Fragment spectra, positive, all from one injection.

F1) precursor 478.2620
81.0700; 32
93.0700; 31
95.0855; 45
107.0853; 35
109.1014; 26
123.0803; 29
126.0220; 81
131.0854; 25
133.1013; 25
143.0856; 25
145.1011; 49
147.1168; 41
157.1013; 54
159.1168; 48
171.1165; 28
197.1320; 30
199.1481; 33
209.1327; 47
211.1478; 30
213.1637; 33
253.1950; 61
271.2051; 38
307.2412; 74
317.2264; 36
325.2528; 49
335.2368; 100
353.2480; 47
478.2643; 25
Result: Ion formula C26H40NO5S+; adduct and structure open. Class: Steroids and steroid derivatives. It comes off at 3.8 min.
Peak assignments: 478.2643 C26H40NO5S+ precursor; 353.2480 C24H33O2+ loss of C2H7NO3S; 335.2368 C24H31O+ loss of C2H9NO4S; 325.2528 C23H33O+ loss of C3H7NO4S; 317.2264 C24H29+ loss of C2H11NO5S; 307.2412 C23H31+ loss of C3H9NO5S; 271.2051 C19H27O+; 253.1950 C19H25+; 213.1637 C16H21+; 211.1478 C16H19+; 209.1327 C16H17+; 199.1481 C15H19+; 197.1320 C15H17+; 171.1165 C13H15+; 159.1168 C12H15+; 157.1013 C12H13+; 147.1168 C11H15+; 145.1011 C11H13+; 143.0856 C11H11+; 133.1013 C10H13+; 131.0854 C10H11+; 126.0220 C2H8NO3S+; 123.0803 C8H11O+; 109.1014 C8H13+; 107.0853 C8H11+; 95.0855 C7H11+; 93.0700 C7H9+; 81.0700 C6H9+

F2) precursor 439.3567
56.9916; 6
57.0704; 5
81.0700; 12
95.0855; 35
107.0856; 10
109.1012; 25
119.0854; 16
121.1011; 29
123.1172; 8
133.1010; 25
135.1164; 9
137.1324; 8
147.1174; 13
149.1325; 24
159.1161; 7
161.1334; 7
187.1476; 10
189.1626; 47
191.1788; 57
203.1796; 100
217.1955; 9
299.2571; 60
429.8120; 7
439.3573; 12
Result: Ion formula C30H47O2+; adduct and structure open. Class: Prenol lipids. It comes off at 5.8 min.
Possible structures (probability): Oleanolic acid, CC1(C)CCC2(C(=O)O)CCC3(C)C(=CCC4C5(C)CCC(O)C(C)(C)C5CCC43C)C2C1 as [M+H-H2O]+ (0.27); Ursolic acid (Malol), CC1CC(C(=O)O)C2CCC3(C)C(=CCC4C5(C)CCC(O)C(C)(C)C5CCC43C)C2C1C as [M+H-H2O]+ (0.11); Dulcioic acid, CC1C(C(=O)O)CCC2(C)CCC3(C)C(=CCC4C5(C)CCC(O)C(C)(C)C5CCC43C)C12 as [M+H-H2O]+ (0.09); Betulinic Acid, C=C(C)C1CCC2(C(=O)O)CCC3(C)C(CCC4C5(C)CCC(O)C(C)(C)C5CCC43C)C12 as [M+H-H2O]+ (0.07); CC(C)C1=C2CCC3(C)C(CCC4C5C6OC(=O)C5(CCC6(C)C)CCC43C)C2(C)CC1 as [M+H]+ (0.06); other (0.40)
Peak assignments: 439.3573 C30H47O2+ precursor; 217.1955 C16H25+; 203.1796 C15H23+; 191.1788 C14H23+; 187.1476 C14H19+; 161.1334 C12H17+; 159.1161 C12H15+; 149.1325 C11H17+; 147.1174 C11H15+; 137.1324 C10H17+; 135.1164 C10H15+; 133.1010 C10H13+; 123.1172 C9H15+; 121.1011 C9H13+; 119.0854 C9H11+; 109.1012 C8H13+; 107.0856 C8H11+; 95.0855 C7H11+; 81.0700 C6H9+; 57.0704 C4H9+

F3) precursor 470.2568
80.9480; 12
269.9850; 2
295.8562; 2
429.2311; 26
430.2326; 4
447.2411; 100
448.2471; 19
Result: Not annotated. It comes off at 5.2 min.

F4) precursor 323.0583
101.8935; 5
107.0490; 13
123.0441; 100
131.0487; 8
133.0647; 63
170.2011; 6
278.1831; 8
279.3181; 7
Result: Likely formula C15H14O6S ([M+H]+, ion C15H15O6S+). It comes off at 3.5 min.
Possible structures for C15H14O6S [M+H]+ (probability): O=S(=O)(O)Oc1ccc(C2COc3cc(O)ccc3C2)cc1 (0.31); other (0.69)
Peak assignments: 133.0647 C9H9O+ loss of C6H6O5S; 131.0487 C9H7O+ loss of C6H8O5S; 123.0441 C7H7O2+; 107.0490 C7H7O+

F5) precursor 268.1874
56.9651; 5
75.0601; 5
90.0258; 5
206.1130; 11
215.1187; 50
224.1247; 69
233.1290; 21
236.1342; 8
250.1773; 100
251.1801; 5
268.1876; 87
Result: Not annotated. It comes off at 4.7 min.

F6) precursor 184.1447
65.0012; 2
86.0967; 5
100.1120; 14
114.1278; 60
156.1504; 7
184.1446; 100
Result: Likely formula C9H17N3O ([M+H]+, ion C9H18N3O+). It comes off at 2.5 min.
Peak assignments: 184.1446 C9H18N3O+ precursor; 156.1504 C8H18N3+ loss of CO; 114.1278 C7H16N+ loss of C2H2N2O; 100.1120 C6H14N+ loss of C3H4N2O; 86.0967 C5H12N+ loss of C4H6N2O; 65.0012 C4HO+ loss of C5H17N3

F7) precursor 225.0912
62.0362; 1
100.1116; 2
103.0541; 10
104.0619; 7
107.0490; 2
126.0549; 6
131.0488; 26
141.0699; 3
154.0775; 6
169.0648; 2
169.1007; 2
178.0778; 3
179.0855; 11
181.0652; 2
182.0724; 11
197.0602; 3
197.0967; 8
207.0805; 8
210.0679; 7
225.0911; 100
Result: Ion formula C15H13O2+; adduct and structure open. It comes off at 2.5 min.
Peak assignments: 225.0911 C15H13O2+ precursor; 210.0679 C14H10O2+•; 207.0805 C15H11O+ loss of H2O; 197.0967 C14H13O+ loss of CO; 197.0602 C13H9O2+ loss of C2H4; 182.0724 C13H10O+•; 181.0652 C13H9O+ loss of C2H4O; 179.0855 C14H11+ loss of CH2O2; 169.1007 C13H13+ loss of C2O2; 169.0648 C12H9O+ loss of C3H4O; 154.0775 C12H10+•; 141.0699 C11H9+ loss of C4H4O2; 131.0488 C9H7O+ loss of C6H6O; 107.0490 C7H7O+ loss of C8H6O; 104.0619 C8H8+•; 103.0541 C8H7+ loss of C7H6O2

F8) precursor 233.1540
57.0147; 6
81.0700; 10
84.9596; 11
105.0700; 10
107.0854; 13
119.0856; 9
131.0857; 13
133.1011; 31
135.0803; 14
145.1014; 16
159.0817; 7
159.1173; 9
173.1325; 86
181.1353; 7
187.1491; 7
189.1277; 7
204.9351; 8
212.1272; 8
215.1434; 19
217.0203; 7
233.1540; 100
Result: Ion formula C15H21O2+; adduct and structure open. It comes off at 2.4 min.
Peak assignments: 233.1540 C15H21O2+ precursor; 215.1434 C15H19O+ loss of H2O; 189.1277 C13H17O+ loss of C2H4O; 173.1325 C13H17+ loss of C2H4O2; 159.1173 C12H15+ loss of C3H6O2; 145.1014 C11H13+ loss of C4H8O2; 135.0803 C9H11O+ loss of C6H10O; 133.1011 C10H13+ loss of C5H8O2; 131.0857 C10H11+ loss of C5H10O2; 119.0856 C9H11+ loss of C6H10O2; 107.0854 C8H11+ loss of C7H10O2; 105.0700 C8H9+ loss of C7H12O2; 81.0700 C6H9+ loss of C9H12O2

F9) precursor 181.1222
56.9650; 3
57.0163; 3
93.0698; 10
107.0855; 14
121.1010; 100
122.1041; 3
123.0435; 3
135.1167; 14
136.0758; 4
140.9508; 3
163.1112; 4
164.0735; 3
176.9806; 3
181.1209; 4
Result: Ion formula C11H17O2+; adduct and structure open. It comes off at 2.5 min.
Peak assignments: 181.1209 C11H17O2+ precursor; 135.1167 C10H15+ loss of CH2O2; 121.1010 C9H13+ loss of C2H4O2; 107.0855 C8H11+ loss of C3H6O2; 93.0698 C7H9+ loss of C4H8O2

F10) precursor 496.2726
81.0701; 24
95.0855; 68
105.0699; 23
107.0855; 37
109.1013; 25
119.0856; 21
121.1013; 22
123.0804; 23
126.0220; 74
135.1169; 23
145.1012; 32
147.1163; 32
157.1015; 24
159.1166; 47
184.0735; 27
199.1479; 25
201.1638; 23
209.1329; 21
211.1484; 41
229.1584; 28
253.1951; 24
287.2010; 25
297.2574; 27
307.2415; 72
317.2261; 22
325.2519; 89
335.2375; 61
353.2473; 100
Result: Ion formula C26H42NO6S+; adduct and structure open. Class: Steroids and steroid derivatives. It comes off at 3.8 min.
Peak assignments: 353.2473 C24H33O2+ loss of C2H9NO4S; 335.2375 C24H31O+ loss of C2H11NO5S; 325.2519 C23H33O+ loss of C3H9NO5S; 317.2261 C24H29+ loss of C2H13NO6S; 307.2415 C23H31+ loss of C3H11NO6S; 297.2574 C22H33+ loss of C4H9NO6S; 287.2010 C19H27O2+; 253.1951 C19H25+; 229.1584 C16H21O+; 211.1484 C16H19+; 209.1329 C16H17+; 201.1638 C15H21+; 199.1479 C15H19+; 184.0735 C9H12O4+•; 159.1166 C12H15+; 157.1015 C12H13+; 147.1163 C11H15+; 145.1012 C11H13+; 135.1169 C10H15+; 126.0220 C2H8NO3S+; 123.0804 C8H11O+; 121.1013 C9H13+; 119.0856 C9H11+; 109.1013 C8H13+; 107.0855 C8H11+; 105.0699 C8H9+; 95.0855 C7H11+; 81.0701 C6H9+

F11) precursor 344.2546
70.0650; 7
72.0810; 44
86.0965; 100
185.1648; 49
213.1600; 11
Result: Likely formula C17H33N3O4 ([M+H]+, ion C17H34N3O4+). Class: Polypeptides. It comes off at 2.9 min.
Peak assignments: 213.1600 C11H21N2O2+ loss of C6H13NO2; 185.1648 C10H21N2O+ loss of C7H13NO3; 86.0965 C5H12N+; 72.0810 C4H10N+; 70.0650 C4H8N+

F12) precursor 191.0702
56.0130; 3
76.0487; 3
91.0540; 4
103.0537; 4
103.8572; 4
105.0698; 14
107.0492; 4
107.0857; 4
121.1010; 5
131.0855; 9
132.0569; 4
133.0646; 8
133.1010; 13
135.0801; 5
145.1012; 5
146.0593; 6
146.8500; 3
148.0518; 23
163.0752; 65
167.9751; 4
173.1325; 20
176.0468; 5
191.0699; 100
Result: C11H12O4, seen as [M+H-H2O]+; assigned to 3,4-Dimethoxycinnamic acid, COc1ccc(C=CC(=O)O)cc1OC. Class: Cinnamic acids and derivatives. It comes off at 2.6 min.
Possible structures for C11H12O4 [M+H-H2O]+ (probability): 3,4-Dimethoxycinnamic acid, COc1ccc(C=CC(=O)O)cc1OC (0.91); other (0.09)
Peak assignments: 191.0699 C11H11O3+ precursor; 163.0752 C10H11O2+ loss of CO; 148.0518 C9H8O2+•; 135.0801 C9H11O+ loss of C2O2; 133.0646 C9H9O+ loss of C2H2O2; 107.0857 C8H11+ loss of C3O3; 107.0492 C7H7O+ loss of C4H4O2; 105.0698 C8H9+ loss of C3H2O3; 103.0537 C8H7+ loss of C3H4O3; 91.0540 C7H7+ benzyl/tropylium

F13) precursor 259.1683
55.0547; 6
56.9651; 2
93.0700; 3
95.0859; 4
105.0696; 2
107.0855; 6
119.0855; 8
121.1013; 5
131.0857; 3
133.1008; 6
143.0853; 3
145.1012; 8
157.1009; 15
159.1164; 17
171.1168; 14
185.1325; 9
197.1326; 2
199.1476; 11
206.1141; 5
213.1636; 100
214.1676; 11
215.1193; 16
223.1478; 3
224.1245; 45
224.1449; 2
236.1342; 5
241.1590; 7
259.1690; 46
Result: Ion formula C17H23O2+; adduct and structure open. It comes off at 5.4 min.
Possible structures for C17H22O2 [M+H]+ (probability): C=C1CCC2C(OC(=O)C23CC3C)C2C(=C)CCC12 (0.10); other (0.90)
Peak assignments: 259.1690 C17H23O2+ precursor; 241.1590 C17H21O+ loss of H2O; 213.1636 C16H21+ loss of CH2O2; 199.1476 C15H19+ loss of C2H4O2; 185.1325 C14H17+ loss of C3H6O2; 171.1168 C13H15+ loss of C4H8O2; 159.1164 C12H15+ loss of C5H8O2; 157.1009 C12H13+ loss of C5H10O2; 145.1012 C11H13+ loss of C6H10O2; 133.1008 C10H13+ loss of C7H10O2; 121.1013 C9H13+ loss of C8H10O2; 119.0855 C9H11+ loss of C8H12O2; 107.0855 C8H11+ loss of C9H12O2; 95.0859 C7H11+ loss of C10H12O2; 55.0547 C4H7+

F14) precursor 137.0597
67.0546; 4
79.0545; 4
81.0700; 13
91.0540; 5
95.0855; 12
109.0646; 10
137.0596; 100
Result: Ion formula C8H9O2+; adduct and structure open. It comes off at 4.1 min.
Peak assignments: 137.0596 C8H9O2+ precursor; 109.0646 C7H9O+ loss of CO; 91.0540 C7H7+ loss of CH2O2; 81.0700 C6H9+ loss of C2O2; 79.0545 C6H7+ loss of C2H2O2; 67.0546 C5H7+ loss of C3H2O2

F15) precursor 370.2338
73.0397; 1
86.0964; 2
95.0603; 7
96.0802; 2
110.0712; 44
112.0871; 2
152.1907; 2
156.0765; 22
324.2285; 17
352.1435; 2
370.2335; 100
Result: Best ion formula, uncertain: C18H32N3O5+. Class: Carboxylic acids and derivatives. It comes off at 2.6 min.
Peak assignments: 370.2335 C18H32N3O5+ precursor; 324.2285 C17H30N3O3+ loss of CH2O2; 156.0765 C6H10N3O2+; 112.0871 C5H10N3+; 110.0712 C5H8N3+; 95.0603 C5H7N2+; 86.0964 C5H12N+

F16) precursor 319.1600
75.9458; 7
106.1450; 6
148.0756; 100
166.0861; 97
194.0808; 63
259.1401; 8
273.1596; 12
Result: Unknown. It comes off at 3.6 min.

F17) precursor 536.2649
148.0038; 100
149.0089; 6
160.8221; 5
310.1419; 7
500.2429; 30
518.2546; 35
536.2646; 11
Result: Likely formula C26H43NO7S ([M+Na]+, ion C26H43NNaO7S+). Class: Steroids and steroid derivatives. It comes off at 3.8 min.
Possible structures for C26H43NO7S [M+Na]+ (probability): 7-oxo-taurodeoxycholate, CC(CCC(=O)NCCS(=O)(=O)O)C1CCC2C3C(=O)CC4CC(O)CCC4(C)C3CC(O)C12C (0.11); other (0.89)
Peak assignments: 536.2646 C26H43NNaO7S+ precursor; 518.2546 C26H41NNaO6S+ loss of H2O

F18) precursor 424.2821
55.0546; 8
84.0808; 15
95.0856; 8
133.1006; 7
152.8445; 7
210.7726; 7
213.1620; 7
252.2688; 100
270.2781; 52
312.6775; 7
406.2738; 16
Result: Likely formula C20H42NO6P ([M+H]+, ion C20H43NO6P+). Class: Glycerophospholipids. It comes off at 6.1 min.
Peak assignments: 270.2781 C17H36NO+ loss of C3H7O5P; 252.2688 C17H34N+ loss of C3H9O6P; 133.1006 C10H13+; 95.0856 C7H11+; 84.0808 C5H10N+; 55.0546 C4H7+

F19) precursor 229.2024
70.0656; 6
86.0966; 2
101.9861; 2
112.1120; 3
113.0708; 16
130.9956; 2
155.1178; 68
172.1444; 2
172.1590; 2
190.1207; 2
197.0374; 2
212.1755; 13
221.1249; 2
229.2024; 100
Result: Likely formula C11H24N4O ([M+H]+, ion C11H25N4O+). It comes off at 2.5 min.
Possible structures for C11H24N4O [M+H]+ (probability): NCCCNCCCCN1CCCNC1=O (in silico) (0.15); N-(3-aminopropyl)-N'-(3-isocyanatopropyl)butane-1,4-diamine, NCCCNCCCCNCCCN=C=O (0.03); other (0.82)
Peak assignments: 229.2024 C11H25N4O+ precursor; 212.1755 C11H22N3O+ loss of NH3; 155.1178 C8H15N2O+ loss of C3H10N2; 113.0708 C5H9N2O+ loss of C6H16N2; 112.1120 C7H14N+ loss of C4H11N3O; 70.0656 C4H8N+ loss of C7H17N3O

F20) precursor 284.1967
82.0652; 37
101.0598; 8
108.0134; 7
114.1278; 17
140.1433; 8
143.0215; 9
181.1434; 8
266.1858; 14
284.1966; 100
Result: Likely formula C14H25N3O3 ([M+H]+, ion C14H26N3O3+). It comes off at 3.0 min.
Peak assignments: 284.1966 C14H26N3O3+ precursor; 266.1858 C14H24N3O2+ loss of H2O; 140.1433 C9H18N+ loss of C5H8N2O3; 114.1278 C7H16N+ loss of C7H10N2O3; 101.0598 C5H9O2+ loss of C9H17N3O; 82.0652 C5H8N+

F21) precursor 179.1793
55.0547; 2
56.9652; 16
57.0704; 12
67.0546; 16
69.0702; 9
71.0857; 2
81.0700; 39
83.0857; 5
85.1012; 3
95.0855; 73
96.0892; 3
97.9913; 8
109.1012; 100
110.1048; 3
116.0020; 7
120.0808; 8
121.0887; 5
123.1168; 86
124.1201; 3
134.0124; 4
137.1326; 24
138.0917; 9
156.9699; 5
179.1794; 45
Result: Ion formula C13H23+; adduct and structure open. It comes off at 4.2 min.
Peak assignments: 179.1794 C13H23+ precursor; 137.1326 C10H17+ loss of C3H6; 123.1168 C9H15+ loss of C4H8; 109.1012 C8H13+ loss of C5H10; 95.0855 C7H11+ loss of C6H12; 83.0857 C6H11+ loss of C7H12; 81.0700 C6H9+ loss of C7H14; 69.0702 C5H9+ loss of C8H14; 67.0546 C5H7+ loss of C8H16; 57.0704 C4H9+ loss of C9H14

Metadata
Sample origin: Rattus
Instrument: Q Exactive
Preparation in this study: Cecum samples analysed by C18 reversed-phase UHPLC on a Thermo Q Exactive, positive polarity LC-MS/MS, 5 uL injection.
Material: cecum
Method: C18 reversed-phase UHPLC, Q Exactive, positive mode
Dataset: SEED - Rat Cecum
Keywords: SEED, CMI, rat, cecum
